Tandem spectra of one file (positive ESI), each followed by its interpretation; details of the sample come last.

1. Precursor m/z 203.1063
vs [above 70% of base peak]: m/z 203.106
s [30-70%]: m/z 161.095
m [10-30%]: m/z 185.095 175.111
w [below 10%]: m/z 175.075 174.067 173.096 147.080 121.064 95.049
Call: The ion is C13H15O2+. Estimated probability 0.97. RT 558 s.
Fragment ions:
203.106: C13H15O2+ precursor
185.095: C13H13O+ loss of H2O
175.111: C12H15O+ loss of CO
175.075: C11H11O2+ loss of C2H4
174.067: C11H10O2+•
173.096: C12H13O+ loss of CH2O
161.095: C11H13O+ loss of C2H2O
147.080: C10H11O+ loss of C3H4O
121.064: C8H9O+ loss of C5H6O
95.049: C6H7O+

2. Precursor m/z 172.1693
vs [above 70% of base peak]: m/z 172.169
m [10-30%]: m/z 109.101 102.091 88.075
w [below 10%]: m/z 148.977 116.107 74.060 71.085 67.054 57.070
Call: Ion C10H22NO+, likely [M+H]+ of C10H21NO; structure open. Estimated probability 0.98. RT 566 s.
Fragment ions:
172.169: C10H22NO+ precursor
116.107: C6H14NO+ loss of C4H8
109.101: C8H13+ loss of C2H9NO
102.091: C5H12NO+ loss of C5H10
88.075: C4H10NO+ loss of C6H12
74.060: C3H8NO+ loss of C7H14
71.085: C5H11+
67.054: C5H7+
57.070: C4H9+
Structure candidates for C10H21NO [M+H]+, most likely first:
Decanamide, CCCCCCCCCC(N)=O 0.44
not listed 0.56

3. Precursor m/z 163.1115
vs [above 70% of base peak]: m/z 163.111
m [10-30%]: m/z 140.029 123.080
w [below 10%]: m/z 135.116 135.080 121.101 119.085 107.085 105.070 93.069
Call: The ion is C11H15O+. Estimated probability 1.00. RT 570 s.
Fragment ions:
163.111: C11H15O+ precursor
135.116: C10H15+ loss of CO
135.080: C9H11O+ loss of C2H4
123.080: C8H11O+ loss of C3H4
121.101: C9H13+ loss of C2H2O
119.085: C9H11+ loss of C2H4O
107.085: C8H11+ loss of C3H4O
105.070: C8H9+ loss of C3H6O
93.069: C7H9+ loss of C4H6O

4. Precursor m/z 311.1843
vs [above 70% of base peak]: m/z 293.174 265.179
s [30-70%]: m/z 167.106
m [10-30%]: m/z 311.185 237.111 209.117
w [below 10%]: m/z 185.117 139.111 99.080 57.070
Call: The ion is C17H27O5+. Estimated probability 0.97. RT 576 s.
Fragment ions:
311.185: C17H27O5+ precursor
293.174: C17H25O4+ loss of H2O
265.179: C16H25O3+ loss of CH2O2
237.111: C13H17O4+ loss of C4H10O
209.117: C12H17O3+
185.117: C10H17O3+
167.106: C10H15O2+
139.111: C9H15O+
99.080: C6H11O+
57.070: C4H9+

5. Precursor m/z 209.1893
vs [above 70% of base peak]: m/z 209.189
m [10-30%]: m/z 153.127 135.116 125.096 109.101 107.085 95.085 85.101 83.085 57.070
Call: The ion is C14H25O+. Estimated probability 1.00. RT 578 s.
Fragment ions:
209.189: C14H25O+ precursor
153.127: C10H17O+ loss of C4H8
135.116: C10H15+ loss of C4H10O
125.096: C8H13O+ loss of C6H12
109.101: C8H13+
107.085: C8H11+
95.085: C7H11+
85.101: C6H13+
83.085: C6H11+
57.070: C4H9+
Structure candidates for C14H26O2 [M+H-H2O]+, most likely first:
2,4,7,9-Tetramethyl-5-decyne-4,7-diol, CC(C)CC(C)(O)C#CC(C)(O)CC(C)C 0.30
not listed 0.70

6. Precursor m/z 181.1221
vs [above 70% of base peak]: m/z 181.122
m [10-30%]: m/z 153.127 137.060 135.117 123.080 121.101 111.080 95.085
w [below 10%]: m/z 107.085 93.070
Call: Ion C11H17O2+, likely [M+H]+ of C11H16O2; structure open. Estimated probability 0.86. RT 584 s.
Fragment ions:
181.122: C11H17O2+ precursor
153.127: C10H17O+ loss of CO
137.060: C8H9O2+ loss of C3H8
135.117: C10H15+ loss of CH2O2
123.080: C8H11O+ loss of C3H6O
121.101: C9H13+ loss of C2H4O2
111.080: C7H11O+ loss of C4H6O
107.085: C8H11+ loss of C3H6O2
95.085: C7H11+ loss of C4H6O2
93.070: C7H9+ loss of C4H8O2

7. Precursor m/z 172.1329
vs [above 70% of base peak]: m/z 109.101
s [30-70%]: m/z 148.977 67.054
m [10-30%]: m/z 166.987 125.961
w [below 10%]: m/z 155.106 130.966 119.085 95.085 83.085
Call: Ion C9H18NO2+, likely [M+NH4]+ of C9H14O2; structure open. Estimated probability 0.90. RT 587 s.
Fragment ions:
155.106: C9H15O2+ loss of NH3
119.085: C9H11+ loss of 2 H2O + NH3
109.101: C8H13+ loss of CH5NO2
95.085: C7H11+ loss of C2H7NO2
83.085: C6H11+ loss of C3H7NO2
67.054: C5H7+

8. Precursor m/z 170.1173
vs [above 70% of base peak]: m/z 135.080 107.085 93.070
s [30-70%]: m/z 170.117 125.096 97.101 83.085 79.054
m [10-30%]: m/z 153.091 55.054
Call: The ion is C9H16NO2+. Estimated probability 1.00. RT 587 s.
Fragment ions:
170.117: C9H16NO2+ precursor
153.091: C9H13O2+ loss of NH3
135.080: C9H11O+ loss of H2O + NH3
125.096: C8H13O+ loss of CH3NO
107.085: C8H11+ loss of CH5NO2
97.101: C7H13+ loss of C2H3NO2
93.070: C7H9+ loss of C2H7NO2
83.085: C6H11+ loss of C3H5NO2
79.054: C6H7+ loss of C3H9NO2
55.054: C4H7+

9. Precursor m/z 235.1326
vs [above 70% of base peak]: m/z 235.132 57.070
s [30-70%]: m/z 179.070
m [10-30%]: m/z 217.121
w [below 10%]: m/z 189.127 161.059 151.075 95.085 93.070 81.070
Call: The ion is C14H19O3+. Estimated probability 1.00. RT 589 s.
Fragment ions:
235.132: C14H19O3+ precursor
217.121: C14H17O2+ loss of H2O
189.127: C13H17O+ loss of CH2O2
179.070: C10H11O3+ loss of C4H8
161.059: C10H9O2+ loss of C4H10O
151.075: C9H11O2+ loss of C5H8O
95.085: C7H11+
93.070: C7H9+
81.070: C6H9+
57.070: C4H9+

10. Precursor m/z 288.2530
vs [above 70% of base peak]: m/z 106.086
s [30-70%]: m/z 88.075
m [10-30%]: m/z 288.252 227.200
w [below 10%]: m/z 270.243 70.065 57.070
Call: Putatively Lauryl diethanolamide (C16H33NO3, [M+H]+): N(CCO)(CCO)C(=O)CCCCCCCCCCC The spectrum does not place double bonds or branches. RT 590 s.
Fragment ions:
288.252: C16H34NO3+ precursor
270.243: C16H32NO2+ loss of H2O
227.200: C14H27O2+ loss of C2H7NO
106.086: C4H12NO2+
88.075: C4H10NO+
70.065: C4H8N+
57.070: C4H9+

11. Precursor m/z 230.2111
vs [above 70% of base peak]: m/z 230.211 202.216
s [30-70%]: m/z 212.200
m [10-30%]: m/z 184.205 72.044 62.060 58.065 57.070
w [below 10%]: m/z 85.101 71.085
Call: Ion C13H28NO2+, likely [M+H]+ of C13H27NO2; structure open. Estimated probability 0.93. RT 591 s.
Fragment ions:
230.211: C13H28NO2+ precursor
212.200: C13H26NO+ loss of H2O
202.216: C12H28NO+ loss of CO
184.205: C12H26N+ loss of CH2O2
85.101: C6H13+
72.044: C3H6NO+
71.085: C5H11+
62.060: C2H8NO+
58.065: C3H8N+
57.070: C4H9+

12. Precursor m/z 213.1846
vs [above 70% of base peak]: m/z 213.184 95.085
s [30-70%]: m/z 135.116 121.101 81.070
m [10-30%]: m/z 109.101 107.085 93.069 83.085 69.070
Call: Ion C13H25O2+, likely [M+H]+ of C13H24O2; structure open. Estimated probability 0.91. RT 591 s.
Fragment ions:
213.184: C13H25O2+ precursor
135.116: C10H15+ loss of C3H10O2
109.101: C8H13+
107.085: C8H11+
95.085: C7H11+
93.069: C7H9+
83.085: C6H11+
81.070: C6H9+
69.070: C5H9+

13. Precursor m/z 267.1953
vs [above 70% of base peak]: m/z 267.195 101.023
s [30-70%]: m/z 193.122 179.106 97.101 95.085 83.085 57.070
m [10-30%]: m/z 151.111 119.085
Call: The ion is C16H27O3+. Estimated probability 1.00. RT 592 s.
Fragment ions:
267.195: C16H27O3+ precursor
193.122: C12H17O2+ loss of C4H10O
179.106: C11H15O2+ loss of C5H12O
151.111: C10H15O+
119.085: C9H11+
101.023: C4H5O3+
97.101: C7H13+
95.085: C7H11+
83.085: C6H11+
57.070: C4H9+

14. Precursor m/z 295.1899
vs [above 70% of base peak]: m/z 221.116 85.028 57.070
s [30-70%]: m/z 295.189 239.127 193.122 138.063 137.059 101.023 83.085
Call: Ion C17H27O4+, likely [M+H]+ of C17H26O4; structure open. Estimated probability 0.84. RT 595 s.
Fragment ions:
295.189: C17H27O4+ precursor
239.127: C13H19O4+ loss of C4H8
221.116: C13H17O3+ loss of C4H10O
193.122: C12H17O2+
137.059: C8H9O2+
101.023: C4H5O3+
85.028: C4H5O2+
83.085: C6H11+
57.070: C4H9+

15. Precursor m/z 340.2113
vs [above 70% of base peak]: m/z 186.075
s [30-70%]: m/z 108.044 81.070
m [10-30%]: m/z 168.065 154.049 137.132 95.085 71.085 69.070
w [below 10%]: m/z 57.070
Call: The ion is C18H30NO5+. Estimated probability 1.00. RT 596 s.
Fragment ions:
186.075: C8H12NO4+
168.065: C8H10NO3+
154.049: C7H8NO3+
137.132: C10H17+
108.044: C6H6NO+
95.085: C7H11+
81.070: C6H9+
71.085: C5H11+
69.070: C5H9+
57.070: C4H9+

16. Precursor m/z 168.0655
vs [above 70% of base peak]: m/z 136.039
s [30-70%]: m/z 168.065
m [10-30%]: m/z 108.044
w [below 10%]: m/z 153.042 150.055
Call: The ion is C8H10NO3+. Estimated probability 1.00. Co-elutes with scan 15, which gives this ion as a fragment: possibly formed in the source. RT 599 s.
Fragment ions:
168.065: C8H10NO3+ precursor
136.039: C7H6NO2+ loss of CH4O
108.044: C6H6NO+ loss of C2H4O2

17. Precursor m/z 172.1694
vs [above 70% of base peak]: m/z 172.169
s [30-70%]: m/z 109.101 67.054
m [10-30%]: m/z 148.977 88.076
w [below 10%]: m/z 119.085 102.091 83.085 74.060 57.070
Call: Ion C10H22NO+, likely [M+H]+ of C10H21NO; structure open. Estimated probability 0.98. RT 603 s.
Fragment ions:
172.169: C10H22NO+ precursor
109.101: C8H13+ loss of C2H9NO
102.091: C5H12NO+ loss of C5H10
88.076: C4H10NO+ loss of C6H12
83.085: C6H11+ loss of C4H11NO
74.060: C3H8NO+ loss of C7H14
67.054: C5H7+
57.070: C4H9+
Structure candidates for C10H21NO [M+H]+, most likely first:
Decanamide, CCCCCCCCCC(N)=O 0.44
not listed 0.56

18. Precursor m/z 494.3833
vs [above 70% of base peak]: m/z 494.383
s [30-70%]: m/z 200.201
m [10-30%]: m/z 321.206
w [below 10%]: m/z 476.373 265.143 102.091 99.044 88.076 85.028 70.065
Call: Ion C29H52NO5+, likely [M+H]+ of C29H51NO5; structure open. Estimated probability 0.74. RT 603 s.
Fragment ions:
494.383: C29H52NO5+ precursor
476.373: C29H50NO4+ loss of H2O
321.206: C19H29O4+
265.143: C15H21O4+
200.201: C12H26NO+
102.091: C5H12NO+
99.044: C5H7O2+
88.076: C4H10NO+
85.028: C4H5O2+

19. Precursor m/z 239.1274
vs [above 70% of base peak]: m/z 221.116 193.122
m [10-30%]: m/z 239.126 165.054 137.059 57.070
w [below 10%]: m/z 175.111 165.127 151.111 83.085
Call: Ion C13H19O4+, likely [M+H]+ of C13H18O4; structure open. Estimated probability 0.98. RT 608 s.
Fragment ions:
239.126: C13H19O4+ precursor
221.116: C13H17O3+ loss of H2O
193.122: C12H17O2+ loss of CH2O2
165.054: C9H9O3+ loss of C4H10O
151.111: C10H15O+ loss of C3H4O3
137.059: C8H9O2+
83.085: C6H11+
57.070: C4H9+

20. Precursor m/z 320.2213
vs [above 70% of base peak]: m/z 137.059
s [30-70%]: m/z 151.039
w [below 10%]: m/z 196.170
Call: The ion is C19H30NO3+. Estimated probability 1.00. RT 609 s.
Fragment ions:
196.170: C12H22NO+
151.039: C8H7O3+
137.059: C8H9O2+

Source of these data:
Run type: pooled QC
Method: laboratory 16
Study: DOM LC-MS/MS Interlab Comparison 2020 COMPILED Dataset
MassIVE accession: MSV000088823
